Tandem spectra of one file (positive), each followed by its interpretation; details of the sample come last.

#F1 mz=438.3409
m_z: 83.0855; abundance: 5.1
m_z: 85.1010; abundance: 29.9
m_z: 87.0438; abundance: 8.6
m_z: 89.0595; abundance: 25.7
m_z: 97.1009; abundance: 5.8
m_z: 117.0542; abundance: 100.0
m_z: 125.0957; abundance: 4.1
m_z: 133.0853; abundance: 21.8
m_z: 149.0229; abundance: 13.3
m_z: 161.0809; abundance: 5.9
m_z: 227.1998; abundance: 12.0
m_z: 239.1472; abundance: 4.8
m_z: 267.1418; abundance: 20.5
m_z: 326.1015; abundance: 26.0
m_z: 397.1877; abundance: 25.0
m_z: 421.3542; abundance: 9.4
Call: Likely formula C22H44O7 ([M+NH4]+, ion C22H48NO7+). Observed at 10.8 min.
Peaks:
  83.0855 C6H11+
  85.1010 C6H13+
  87.0438 C4H7O2+
  89.0595 C4H9O2+
  97.1009 C7H13+
  117.0542 C5H9O3+
  125.0957 C8H13O+
  133.0853 C6H13O3+
  161.0809 C7H13O4+
  227.1998 C14H27O2+
  239.1472 C10H23O6+ (C12H25NO lost)
  267.1418 C11H23O7+ (C11H25N lost)
Candidates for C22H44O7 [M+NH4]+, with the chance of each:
  CCCCCCCCCCCOCCOCCOCCOCCOCC(=O)OC (in silico) 0.17
  other 0.83

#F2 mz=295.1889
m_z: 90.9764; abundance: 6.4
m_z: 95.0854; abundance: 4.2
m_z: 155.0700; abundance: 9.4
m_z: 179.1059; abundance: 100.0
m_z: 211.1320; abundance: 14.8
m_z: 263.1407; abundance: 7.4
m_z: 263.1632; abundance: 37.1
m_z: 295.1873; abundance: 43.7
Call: Likely formula C17H26O4 ([M+H]+, ion C17H27O4+). Observed at 10.7 min.
Peaks:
  95.0854 C7H11+
  155.0700 C8H11O3+ (C9H16O lost)
  179.1059 C11H15O2+ (C6H12O2 lost)
  211.1320 C12H19O3+ (C5H8O lost)
  263.1632 C16H23O3+ (CH4O lost)
  295.1873 C17H27O4+ precursor

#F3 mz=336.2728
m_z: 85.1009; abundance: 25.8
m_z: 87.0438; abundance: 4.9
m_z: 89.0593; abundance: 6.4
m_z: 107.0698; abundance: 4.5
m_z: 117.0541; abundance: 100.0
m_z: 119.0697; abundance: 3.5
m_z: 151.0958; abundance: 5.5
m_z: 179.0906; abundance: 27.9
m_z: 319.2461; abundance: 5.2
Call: Likely formula C17H34O5 ([M+NH4]+, ion C17H38NO5+). Observed at 10.6 min.
Peaks:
  85.1009 C6H13+
  87.0438 C4H7O2+
  107.0698 C4H11O3+
  117.0541 C5H9O3+
  151.0958 C6H15O4+ (C11H23NO lost)
  179.0906 C7H15O5+ (C10H23N lost)
  319.2461 C17H35O5+ (NH3 lost)
Candidates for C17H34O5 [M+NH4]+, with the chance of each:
  methyl 2-[2-(2-decoxyethoxy)ethoxy]acetate, CCCCCCCCCCOCCOCCOCC(=O)OC 0.22
  other 0.78

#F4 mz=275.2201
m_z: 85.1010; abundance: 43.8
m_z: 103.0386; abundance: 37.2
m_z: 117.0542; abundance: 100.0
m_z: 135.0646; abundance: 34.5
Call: Composition C15H31O4+; not identified further. Observed at 10.7 min.
Peaks:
  85.1010 C6H13+ (C9H18O4 lost)
  103.0386 C4H7O3+ (C11H24O lost)
  117.0542 C5H9O3+ (C10H22O lost)
  135.0646 C5H11O4+ (C10H20 lost)

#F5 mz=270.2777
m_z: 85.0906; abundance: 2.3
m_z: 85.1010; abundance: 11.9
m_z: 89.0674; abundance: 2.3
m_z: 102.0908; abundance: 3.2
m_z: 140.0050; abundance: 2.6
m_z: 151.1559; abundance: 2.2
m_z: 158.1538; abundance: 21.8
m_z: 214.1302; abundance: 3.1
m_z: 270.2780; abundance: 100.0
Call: Composition C17H36NO+; not identified further. Observed at 10.8 min.
Peaks:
  85.1010 C6H13+ (C11H23NO lost)
  102.0908 C5H12NO+ (C12H24 lost)
  158.1538 C9H20NO+ (C8H16 lost)
  270.2780 C17H36NO+ precursor
Candidates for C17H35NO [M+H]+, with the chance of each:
  Capsi-amide, CC(=O)NCCCCCCCCCCCCC(C)C 0.10
  N-dodecylpentanamide, CCCCCCCCCCCCNC(=O)CCCC 0.07
  N-octylnonanamide, CCCCCCCCNC(=O)CCCCCCCC 0.04
  other 0.79

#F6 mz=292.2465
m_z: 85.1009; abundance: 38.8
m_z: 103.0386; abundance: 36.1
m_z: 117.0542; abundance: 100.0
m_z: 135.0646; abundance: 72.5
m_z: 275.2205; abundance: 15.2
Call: Likely formula C15H30O4 ([M+NH4]+, ion C15H34NO4+). Observed at 10.7 min.
Peaks:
  85.1009 C6H13+
  103.0386 C4H7O3+ (C11H27NO lost)
  117.0542 C5H9O3+ (C10H25NO lost)
  135.0646 C5H11O4+ (C10H23N lost)
  275.2205 C15H31O4+ (NH3 lost)
Candidates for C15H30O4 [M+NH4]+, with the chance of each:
  methyl 2-(2-decoxyethoxy)acetate, CCCCCCCCCCOCCOCC(=O)OC 0.12
  other 0.88

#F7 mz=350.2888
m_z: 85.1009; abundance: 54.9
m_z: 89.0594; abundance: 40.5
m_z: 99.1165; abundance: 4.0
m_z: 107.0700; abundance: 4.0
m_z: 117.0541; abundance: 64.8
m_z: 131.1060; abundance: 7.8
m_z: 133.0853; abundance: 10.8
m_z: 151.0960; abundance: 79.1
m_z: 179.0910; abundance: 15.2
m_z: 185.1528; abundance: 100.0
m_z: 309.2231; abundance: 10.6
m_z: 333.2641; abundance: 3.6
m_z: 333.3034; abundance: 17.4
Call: Likely formula C18H36O5 ([M+NH4]+, ion C18H40NO5+). Observed at 10.8 min.
Peaks:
  85.1009 C6H13+
  99.1165 C7H15+
  117.0541 C5H9O3+
  131.1060 C7H15O2+
  151.0960 C6H15O4+ (C12H25NO lost)
  179.0910 C7H15O5+ (C11H25N lost)
  185.1528 C11H21O2+ (C7H19NO3 lost)

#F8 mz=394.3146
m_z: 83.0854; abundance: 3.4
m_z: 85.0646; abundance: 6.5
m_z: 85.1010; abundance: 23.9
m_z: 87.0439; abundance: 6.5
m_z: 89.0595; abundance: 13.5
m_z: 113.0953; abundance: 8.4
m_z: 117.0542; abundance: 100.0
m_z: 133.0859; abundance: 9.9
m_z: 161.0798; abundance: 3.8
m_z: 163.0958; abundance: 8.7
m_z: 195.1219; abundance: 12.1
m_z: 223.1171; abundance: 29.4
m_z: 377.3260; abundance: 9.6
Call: Likely formula C20H40O6 ([M+NH4]+, ion C20H44NO6+). Class: Carboxylic acids and derivatives. Observed at 10.8 min.
Peaks:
  85.0646 C5H9O+
  85.1010 C6H13+
  87.0439 C4H7O2+
  89.0595 C4H9O2+
  113.0953 C7H13O+
  117.0542 C5H9O3+
  133.0859 C6H13O3+
  163.0958 C7H15O4+
  195.1219 C8H19O5+ (C12H25NO lost)
  223.1171 C9H19O6+ (C11H25N lost)
Candidates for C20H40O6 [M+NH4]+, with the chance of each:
  CCCCCCCCCCCOCCOCCOCCOCC(=O)OC (in silico) 0.12
  other 0.88

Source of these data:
Source given for the study: environmental samples
Acquired on: Q Exactive
Setting: Amazon rain-forest soil
Extract: solid phase extraction (PPL), methanol
Method: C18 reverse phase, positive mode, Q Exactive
Material: soil dissolved organic matter
Dataset: Soil DOM
